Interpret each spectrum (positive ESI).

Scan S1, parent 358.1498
peaks = [(323.1132,1.00,"C16H19O7+ loss of H2O + NH3"),(341.1244,0.69,"C16H21O8+ loss of NH3"),(277.1076,0.58,"C15H17O5+ loss of CH7NO3"),(305.1022,0.57,"C16H17O6+ loss of 2 H2O + NH3"),(341.2625,0.57),(295.1174,0.48,"C15H19O6+ loss of CH5NO2"),(323.2524,0.42),(323.1494,0.37),(305.1387,0.36),(259.0970,0.33,"C15H15O4+ loss of CH9NO4"),(231.1019,0.30,"C14H15O3+"),(89.0599,0.30,"C4H9O2+"),(133.0861,0.25,"C6H13O3+"),(259.1332,0.23),(217.0865,0.21,"C13H13O3+"),(249.1124,0.21,"C14H17O4+"),(263.0920,0.20,"C14H15O5+ loss of C2H9NO3"),(287.0916,0.19,"C16H15O5+ loss of H9NO3"),(287.1281,0.19),(233.1175,0.19,"C14H17O3+"),(277.1434,0.19),(340.1396,0.17,"C16H22NO7+ loss of H2O"),(189.0911,0.17,"C12H13O2+"),(203.1070,0.17,"C13H15O2+"),(235.0964,0.16,"C13H15O4+"),(215.1073,0.15,"C14H15O2+"),(245.0811,0.14,"C14H13O4+"),(173.0963,0.13,"C12H13O+"),(217.1221,0.13,"C14H17O2+"),(191.1065,0.13,"C12H15O2+"),(341.1602,0.13),(187.1117,0.12,"C13H15O+"),(161.0964,0.12,"C11H13O+"),(175.0754,0.12,"C11H11O2+"),(213.0912,0.12,"C14H13O2+"),(177.0913,0.12,"C11H13O2+")]
Call: Ion formula C16H24NO8+; adduct and structure open. Confidence 1.00. Retention 3.7 min.

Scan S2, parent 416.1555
peaks = [(381.1178,1.00,"C18H21O9+ loss of H2O + NH3"),(363.1071,0.66,"C18H19O8+ loss of 2 H2O + NH3"),(335.1126,0.65,"C17H19O7+ loss of CH7NO3"),(363.1448,0.58),(103.0391,0.57,"C4H7O3+"),(353.1229,0.44,"C17H21O8+ loss of CH5NO2"),(317.1020,0.43,"C17H17O6+ loss of CH9NO4"),(381.1565,0.42),(317.1386,0.40),(345.1339,0.38),(289.1074,0.37,"C16H17O5+"),(399.1289,0.36,"C18H23O10+ loss of NH3"),(335.1495,0.31),(345.0964,0.25,"C18H17O7+ loss of H9NO3"),(321.0973,0.24,"C16H17O7+ loss of C2H9NO3"),(275.0918,0.23,"C15H15O5+"),(307.1179,0.22,"C16H19O6+"),(271.0970,0.22,"C16H15O4+"),(99.0442,0.22,"C5H7O2+"),(243.1021,0.22,"C15H15O3+"),(299.1280,0.21),(261.1127,0.21,"C15H17O4+"),(273.1126,0.20,"C16H17O4+"),(303.1231,0.20,"C17H19O5+"),(271.1330,0.19,"C17H19O3+"),(245.1173,0.19,"C15H17O3+"),(303.0867,0.18,"C16H15O6+"),(89.0599,0.18,"C4H9O2+"),(201.0911,0.18,"C13H13O2+"),(231.1019,0.18,"C14H15O3+"),(229.0868,0.18),(215.1073,0.17,"C14H15O2+"),(257.1175,0.17,"C16H17O3+"),(299.0918,0.17,"C17H15O5+"),(247.0965,0.16,"C14H15O4+"),(289.1431,0.16,"C17H21O4+")]
Call: C18H26NO10+; most likely C18H22O10 as [M+NH4]+. No structure assigned. Confidence 0.98. Retention 3.7 min.

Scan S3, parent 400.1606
peaks = [(365.1238,1.00,"C18H21O8+ loss of H2O + NH3"),(347.1130,0.62,"C18H19O7+ loss of 2 H2O + NH3"),(319.1182,0.60,"C17H19O6+ loss of CH7NO3"),(383.1328,0.50),(337.1291,0.41,"C17H21O7+ loss of CH5NO2"),(301.1075,0.37,"C17H17O5+ loss of CH9NO4"),(347.1500,0.35),(365.1614,0.34),(273.1126,0.32,"C16H17O4+"),(301.1439,0.25),(329.1022,0.23,"C18H17O6+ loss of H9NO3"),(329.1394,0.23),(255.1010,0.23,"C16H15O3+"),(291.1232,0.21,"C16H19O5+"),(305.1027,0.20,"C16H17O6+ loss of C2H9NO3"),(400.1642,0.20,"C18H26NO9+ precursor"),(259.0969,0.18,"C15H15O4+"),(319.1543,0.18),(229.1225,0.18,"C15H17O2+"),(257.1176,0.17,"C16H17O3+"),(231.1017,0.16,"C14H15O3+"),(227.1070,0.16,"C15H15O2+"),(99.0442,0.15,"C5H7O2+"),(275.1281,0.15,"C16H19O4+"),(283.0970,0.15,"C17H15O4+"),(245.1180,0.14,"C15H17O3+"),(287.0917,0.14,"C16H15O5+"),(215.1073,0.14,"C14H15O2+"),(323.1137,0.13,"C16H19O7+ loss of C2H7NO2"),(213.0917,0.13,"C14H13O2+"),(203.1069,0.13,"C13H15O2+"),(365.0860,0.13),(111.0441,0.13,"C6H7O2+"),(382.1490,0.13,"C18H24NO8+ loss of H2O"),(201.0913,0.12,"C13H13O2+"),(287.1281,0.12,"C17H19O4+")]
Call: C18H26NO9+; most likely C18H22O9 as [M+NH4]+. No structure assigned. Confidence 0.98. Retention 3.7 min.

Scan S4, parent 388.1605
peaks = [(89.0599,1.00,"C4H9O2+"),(133.0861,0.69,"C6H13O3+"),(353.1231,0.33,"C17H21O8+ loss of H2O + NH3"),(371.2276,0.27),(335.1126,0.26,"C17H19O7+ loss of 2 H2O + NH3"),(307.1177,0.23,"C16H19O6+ loss of CH7NO3"),(177.1123,0.20,"C8H17O4+"),(289.1072,0.19,"C16H17O5+ loss of CH9NO4"),(325.1282,0.14,"C16H21O7+ loss of CH5NO2"),(371.1337,0.14,"C17H23O9+ loss of NH3"),(335.1494,0.13),(317.1022,0.12,"C17H17O6+ loss of H9NO3"),(261.1123,0.12,"C15H17O4+"),(275.0915,0.09,"C15H15O5+"),(247.0969,0.09,"C14H15O4+"),(293.1022,0.09,"C15H17O6+ loss of C2H9NO3"),(353.1601,0.08),(243.1020,0.08,"C15H15O3+"),(317.1386,0.08),(289.1433,0.08),(201.0912,0.08,"C13H13O2+"),(353.0862,0.07),(245.1175,0.07,"C15H17O3+"),(279.1226,0.07,"C15H19O5+"),(219.1019,0.07,"C13H15O3+"),(215.1070,0.07,"C14H15O2+"),(271.0967,0.07,"C16H15O4+"),(229.0867,0.06,"C14H13O3+"),(311.1128,0.06,"C15H19O7+ loss of C2H7NO2"),(203.1067,0.06,"C13H15O2+"),(265.1071,0.06,"C14H17O5+"),(307.0816,0.06,"C15H15O7+ loss of C2H11NO2"),(87.0442,0.06,"C4H7O2+"),(205.0861,0.06,"C12H13O3+"),(217.0866,0.05),(217.1224,0.05,"C14H17O2+")]
Call: C17H26NO9+; most likely C17H22O9 as [M+NH4]+. No structure assigned. Confidence 1.00. Retention 3.7 min.

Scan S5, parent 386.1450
peaks = [(351.1080,1.00,"C17H19O8+ loss of H2O + NH3"),(333.1340,0.77),(351.1451,0.76),(305.1024,0.67,"C16H17O6+ loss of CH7NO3"),(341.2633,0.65),(369.1190,0.61,"C17H21O9+ loss of NH3"),(333.0971,0.57,"C17H17O7+ loss of 2 H2O + NH3"),(323.1133,0.55,"C16H19O7+ loss of CH5NO2"),(323.2525,0.53),(287.1283,0.49),(305.1389,0.47),(315.1233,0.36),(99.0442,0.35,"C5H7O2+"),(287.0920,0.35,"C16H15O5+ loss of CH9NO4"),(369.1563,0.35),(259.0971,0.33,"C15H15O4+"),(277.1078,0.25,"C15H17O5+"),(368.1320,0.25),(245.1176,0.24,"C15H17O3+"),(323.1497,0.22),(259.1332,0.22,"C16H19O3+"),(215.1070,0.21,"C14H15O2+"),(261.1127,0.21,"C15H17O4+"),(231.1019,0.21,"C14H15O3+"),(201.0913,0.20,"C13H13O2+"),(269.1176,0.20),(245.0807,0.19,"C14H13O4+"),(273.1125,0.19,"C16H17O4+"),(217.0861,0.19,"C13H13O3+"),(241.1223,0.19,"C16H17O2+"),(291.1234,0.18,"C16H19O5+ loss of CH5NO4"),(315.0865,0.18,"C17H15O6+ loss of H9NO3"),(157.1013,0.17,"C12H13+"),(203.1070,0.16,"C13H15O2+"),(199.1118,0.16,"C14H15O+"),(241.0871,0.16,"C15H13O3+")]
Call: C17H24NO9+; most likely C17H20O9 as [M+NH4]+. No structure assigned. Confidence 0.95. Retention 3.6 min.

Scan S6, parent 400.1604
peaks = [(365.1238,1.00,"C18H21O8+ loss of H2O + NH3"),(347.1129,0.66,"C18H19O7+ loss of 2 H2O + NH3"),(319.1182,0.62,"C17H19O6+ loss of CH7NO3"),(383.1351,0.55,"C18H23O9+ loss of NH3"),(337.1291,0.43,"C17H21O7+ loss of CH5NO2"),(347.1501,0.42),(365.1613,0.42),(301.1077,0.40,"C17H17O5+ loss of CH9NO4"),(273.1128,0.33,"C16H17O4+"),(301.1441,0.31),(329.1392,0.27),(319.1545,0.25),(329.1022,0.24,"C18H17O6+ loss of H9NO3"),(259.0970,0.21,"C15H15O4+"),(291.1234,0.21,"C16H19O5+"),(245.1175,0.19,"C15H17O3+"),(229.1225,0.19,"C15H17O2+"),(305.1027,0.19,"C16H17O6+ loss of C2H9NO3"),(400.1641,0.19,"C18H26NO9+ precursor"),(99.0442,0.18,"C5H7O2+"),(231.1020,0.17,"C14H15O3+"),(227.1073,0.17,"C15H15O2+"),(287.0919,0.16,"C16H15O5+"),(257.1176,0.16,"C16H17O3+"),(255.1020,0.16,"C16H15O3+"),(215.1071,0.16,"C14H15O2+"),(287.1283,0.15,"C17H19O4+"),(283.1331,0.15),(277.1079,0.15,"C15H17O5+"),(323.1137,0.14,"C16H19O7+ loss of C2H7NO2"),(213.0918,0.14,"C14H13O2+"),(241.1226,0.14,"C16H17O2+"),(275.1283,0.13,"C16H19O4+"),(283.0970,0.13,"C17H15O4+"),(203.1067,0.13,"C13H15O2+"),(189.0910,0.13,"C12H13O2+")]
Call: Ion formula C18H26NO9+; adduct and structure open. Confidence 1.00. Retention 3.8 min.

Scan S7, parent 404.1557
peaks = [(369.1182,1.00,"C17H21O9+ loss of H2O + NH3"),(351.1075,0.85,"C17H19O8+ loss of 2 H2O + NH3"),(323.1128,0.84,"C16H19O7+ loss of CH7NO3"),(305.1022,0.67,"C16H17O6+ loss of CH9NO4"),(351.1448,0.59),(277.1074,0.48,"C15H17O5+"),(341.1233,0.45,"C16H21O8+ loss of CH5NO2"),(333.1340,0.41),(333.0966,0.39,"C17H17O7+ loss of H9NO3"),(87.0443,0.36,"C4H7O2+"),(263.0918,0.36,"C14H15O5+"),(369.1557,0.35),(309.0973,0.34,"C15H17O7+ loss of C2H9NO3"),(305.1388,0.33),(231.1015,0.29,"C14H15O3+"),(291.0865,0.27,"C15H15O6+"),(387.1219,0.27),(287.0916,0.26,"C16H15O5+"),(217.0862,0.25,"C13H13O3+"),(259.0972,0.25,"C15H15O4+"),(323.1488,0.25),(287.1282,0.24),(245.0810,0.23,"C14H13O4+"),(261.1125,0.22,"C15H17O4+"),(295.1179,0.22,"C15H19O6+"),(273.1124,0.22,"C16H17O4+"),(219.1018,0.22,"C13H15O3+"),(245.1173,0.21,"C15H17O3+"),(235.0964,0.21,"C13H15O4+"),(203.1066,0.20,"C13H15O2+"),(201.0913,0.20,"C13H13O2+"),(249.1120,0.20,"C14H17O4+"),(233.1172,0.20,"C14H17O3+"),(189.0909,0.19,"C12H13O2+"),(291.1227,0.19,"C16H19O5+"),(205.0860,0.19,"C12H13O3+")]
Call: C17H26NO10+; most likely C17H22O10 as [M+NH4]+. No structure assigned. Confidence 0.96. Retention 3.6 min.

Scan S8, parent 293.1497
peaks = [(293.1510,1.00,"C15H21N2O4+ precursor"),(248.1284,0.28,"C14H18NO3+ loss of CH3NO"),(95.0493,0.22,"C6H7O+"),(275.1391,0.19,"C15H19N2O3+ loss of H2O"),(276.1230,0.11,"C15H18NO4+ loss of NH3"),(261.1239,0.11,"C14H17N2O3+ loss of CH4O"),(139.0755,0.09,"C8H11O2+"),(206.1053,0.07,"C11H14N2O2+•"),(202.1228,0.07,"C13H16NO+ loss of C2H5NO3"),(129.0912,0.07,"C7H13O2+"),(204.1385,0.07,"C13H18NO+ loss of C2H3NO3"),(247.1433,0.07),(165.0912,0.06,"C10H13O2+"),(230.1180,0.06,"C14H16NO2+ loss of CH5NO2"),(93.0700,0.06,"C7H9+"),(135.0806,0.06,"C9H11O+"),(85.0650,0.06,"C5H9O+"),(107.0856,0.05,"C8H11+"),(97.0650,0.05,"C6H9O+"),(138.0913,0.05,"C8H12NO+"),(275.1054,0.05),(124.0758,0.05,"C7H10NO+"),(136.0759,0.04,"C8H10NO+"),(187.1113,0.04,"C13H15O+"),(123.0805,0.04,"C8H11O+"),(159.1170,0.04,"C12H15+"),(109.0648,0.04,"C7H9O+"),(173.0960,0.04,"C12H13O+"),(176.1073,0.04,"C11H14NO+"),(81.0701,0.04,"C6H9+"),(220.0984,0.04),(119.0857,0.04,"C9H11+"),(233.1329,0.04),(229.1234,0.03),(131.0857,0.03,"C10H11+"),(145.1014,0.03,"C11H13+")]
Call: Ion formula C15H21N2O4+; adduct and structure open. Confidence 0.99. Retention 3.8 min.
Structure candidates for C15H20N2O4 [M+H]+, most likely first: Epiderstatin, CC1CC(C)C(O)=NC1=CC(=O)CC1CC(=O)N=C(O)C1 (10%); Bripiodionen, CC(C)C1OC(=C2C(=O)C(CC(N)=O)N=C2O)C=CC1C (7%); not listed (83%)

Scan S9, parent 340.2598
peaks = [(322.2492,1.00,"C18H32N3O2+ loss of H2O"),(340.2596,0.91,"C18H34N3O3+ precursor"),(209.1650,0.59,"C12H21N2O+"),(114.0914,0.28,"C6H12NO+"),(227.1756,0.26,"C12H23N2O2+"),(96.0808,0.25,"C6H10N+"),(113.1074,0.12,"C6H13N2+"),(226.1916,0.07,"C12H24N3O+")]
Call: Ion formula C18H34N3O3+; adduct and structure open. Likely class: Lactams. Confidence 0.99. Retention 3.7 min.

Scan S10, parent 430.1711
peaks = [(395.1347,1.00,"C19H23O9+ loss of H2O + NH3"),(377.1240,0.82,"C19H21O8+ loss of 2 H2O + NH3"),(349.1291,0.69,"C18H21O7+ loss of CH7NO3"),(331.1184,0.64,"C18H19O6+ loss of CH9NO4"),(367.1398,0.40,"C18H23O8+ loss of CH5NO2"),(359.1127,0.40,"C19H19O7+ loss of H9NO3"),(413.1476,0.38),(303.1233,0.37,"C17H19O5+"),(87.0442,0.33,"C4H7O2+"),(285.1128,0.30,"C17H17O4+"),(313.1077,0.27,"C18H17O5+"),(335.1134,0.27,"C17H19O7+ loss of C2H9NO3"),(349.0917,0.26,"C17H17O8+ loss of C2H11NO2"),(289.1078,0.25,"C16H17O5+"),(317.1028,0.25,"C17H17O6+"),(271.0972,0.24,"C16H15O4+"),(359.1506,0.24),(377.1619,0.24),(395.0959,0.23),(257.1179,0.23,"C16H17O3+"),(243.1020,0.22),(287.1283,0.21,"C17H19O4+"),(367.1023,0.20,"C17H19O9+ loss of C2H9NO"),(215.1070,0.19,"C14H15O2+"),(321.1341,0.19,"C17H21O6+"),(261.1130,0.18,"C15H17O4+"),(313.1443,0.18),(275.1282,0.17,"C16H19O4+"),(331.1549,0.17),(227.1073,0.16,"C15H15O2+"),(231.1020,0.15,"C14H15O3+"),(303.0871,0.15,"C16H15O6+"),(259.0967,0.15),(307.1186,0.15,"C16H19O6+"),(377.0852,0.14),(299.0920,0.14,"C17H15O5+")]
Call: C19H28NO10+; most likely C19H24O10 as [M+NH4]+. No structure assigned. Confidence 0.96. Retention 3.6 min.

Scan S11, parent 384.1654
peaks = [(349.1291,1.00,"C18H21O7+ loss of H2O + NH3"),(367.1413,0.84),(331.1180,0.59,"C18H19O6+ loss of 2 H2O + NH3"),(303.1232,0.54,"C17H19O5+ loss of CH7NO3"),(384.1688,0.40,"C18H26NO8+ precursor"),(321.1344,0.39,"C17H21O6+ loss of CH5NO2"),(285.1125,0.32,"C17H17O4+ loss of CH9NO4"),(331.1550,0.27),(366.1193,0.26),(349.0918,0.26),(257.1174,0.25,"C16H17O3+"),(366.1574,0.25),(349.1655,0.22),(243.1020,0.20,"C15H15O3+"),(275.1281,0.20,"C16H19O4+"),(313.1073,0.18,"C18H17O5+ loss of H9NO3"),(229.1224,0.17,"C15H17O2+"),(367.1024,0.17),(215.1071,0.17,"C14H15O2+"),(289.1081,0.17,"C16H17O5+ loss of C2H9NO3"),(321.0974,0.17,"C16H17O7+ loss of C2H9NO"),(303.0871,0.16,"C16H15O6+ loss of C2H11NO2"),(99.0442,0.16,"C5H7O2+"),(241.1228,0.15,"C16H17O2+"),(348.1463,0.15),(159.0654,0.15,"C7H11O4+"),(261.1123,0.15,"C15H17O4+"),(285.1485,0.14),(271.0970,0.14,"C16H15O4+"),(259.1332,0.14,"C16H19O3+"),(201.0916,0.13,"C13H13O2+"),(348.1091,0.13),(85.0286,0.13,"C4H5O2+"),(320.1150,0.13),(313.1437,0.13),(338.1249,0.13,"C16H20NO7+ loss of C2H6O")]
Call: C18H26NO8+; most likely C18H22O8 as [M+NH4]+. No structure assigned. Confidence 0.99. Retention 3.7 min.

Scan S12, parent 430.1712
peaks = [(395.1344,1.00,"C19H23O9+ loss of H2O + NH3"),(377.1237,0.85,"C19H21O8+ loss of 2 H2O + NH3"),(349.1287,0.69,"C18H21O7+ loss of CH7NO3"),(331.1181,0.59,"C18H19O6+ loss of CH9NO4"),(359.1128,0.42,"C19H19O7+ loss of H9NO3"),(303.1232,0.40,"C17H19O5+"),(413.1475,0.37),(367.1395,0.37,"C18H23O8+ loss of CH5NO2"),(285.1125,0.29,"C17H17O4+"),(335.1135,0.27,"C17H19O7+ loss of C2H9NO3"),(289.1075,0.27,"C16H17O5+"),(377.1616,0.27),(313.1073,0.26,"C18H17O5+"),(317.1024,0.24,"C17H17O6+"),(271.0971,0.24,"C16H15O4+"),(243.1022,0.23),(257.1175,0.23,"C16H17O3+"),(331.1548,0.23),(359.1501,0.22),(321.1340,0.21,"C17H21O6+"),(99.0442,0.20,"C5H7O2+"),(395.0954,0.20),(287.1281,0.20,"C17H19O4+"),(349.0914,0.18,"C17H17O8+ loss of C2H11NO2"),(241.1228,0.18,"C16H17O2+"),(261.1126,0.17,"C15H17O4+"),(299.0917,0.17,"C17H15O5+"),(313.1438,0.17),(215.1075,0.17,"C14H15O2+"),(367.1015,0.16),(141.0547,0.16,"C7H9O3+"),(217.0865,0.16,"C13H13O3+"),(201.0911,0.16,"C13H13O2+"),(229.0865,0.16,"C14H13O3+"),(245.1177,0.16,"C15H17O3+"),(275.1284,0.15,"C16H19O4+")]
Call: C19H28NO10+; most likely C19H24O10 as [M+NH4]+. No structure assigned. Confidence 0.96. Retention 3.7 min.

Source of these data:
Source given for the study: environmental samples
Mass spectrometer: Q Exactive
Study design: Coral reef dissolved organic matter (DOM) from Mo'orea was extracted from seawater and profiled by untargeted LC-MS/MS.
Method: Q Exactive LC-MS/MS, PPL extract
Material: seawater DOM (PPL extract)
Setting: coral reef, Mo'orea
Dataset: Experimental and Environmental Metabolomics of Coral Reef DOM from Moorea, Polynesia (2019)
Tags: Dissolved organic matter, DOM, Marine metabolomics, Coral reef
